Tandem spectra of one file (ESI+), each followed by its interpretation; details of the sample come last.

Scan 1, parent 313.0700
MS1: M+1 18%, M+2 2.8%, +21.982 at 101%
180.006 100
313.070 60 C17H13O6+ (precursor)
280.038 12
298.046 10
181.009 7
195.030 6 C9H7O5+
281.046 3
121.999 3
181.006 3
182.012 3
94.006 2
Assignment: C17H13O6+; most likely C17H12O6 as [M+H]+. No structure assigned. It comes off at 6.9 min. Collision energy 15.
Ranked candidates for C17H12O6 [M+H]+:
Betavulgarin, COc1c2c(cc3occ(-c4ccccc4O)c(=O)c13)OCO2, p=0.18
Irisone A, COc1ccccc1-c1coc2cc3c(c(O)c2c1=O)OCO3, p=0.05
COc1c2c(cc3oc(-c4ccccc4O)cc(=O)c13)OCO2 (in silico), p=0.04
none of these, p=0.73

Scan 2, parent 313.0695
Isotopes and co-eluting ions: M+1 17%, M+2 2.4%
180.005 100
313.070 44 C17H13O6+ (precursor)
280.038 12
181.010 9
122.000 5
195.029 5 C9H7O5+
298.041 4
94.006 3
295.060 3
298.048 3
124.015 3
281.038 2
241.046 2
149.995 2
152.014 2
Assignment: C17H13O6+; most likely C17H12O6 as [M+H]+. No structure assigned. It comes off at 5.5 min. Collision energy 15.
Ranked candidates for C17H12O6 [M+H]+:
Betavulgarin, COc1c2c(cc3occ(-c4ccccc4O)c(=O)c13)OCO2, p=0.20
Irisone A, COc1ccccc1-c1coc2cc3c(c(O)c2c1=O)OCO3, p=0.05
COc1c2c(cc3oc(-c4ccccc4O)cc(=O)c13)OCO2 (in silico), p=0.04
none of these, p=0.71

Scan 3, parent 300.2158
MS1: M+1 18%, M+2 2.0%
85.029 100 C4H5O2+
137.097 50 C9H13O+
69.071 23 C5H9+
157.125 17
157.121 15 C9H17O2+
241.145 15 C13H21O4+
300.215 14 C16H30NO4+ (precursor)
144.102 12 C7H14NO2+
87.046 12
139.111 11 C9H15O+
111.117 10 C8H15+
139.115 6
241.139 5
274.845 5
108.057 5
129.080 5
261.114 4
95.048 4
70.073 4
286.044 3
141.099 3
86.032 2
166.120 2
180.093 2
107.050 2
242.148 2
261.105 2
110.975 2
151.115 2
285.046 2
145.102 2
Assignment: Level 3: CAR 9:1 | C16H29NO4 | [M+H]+. The chain is known only by its carbons and double bonds. It comes off at 6.3 min. Collision energy 15.

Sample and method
Mass spectrometer: Waters SYNAPT G2-S
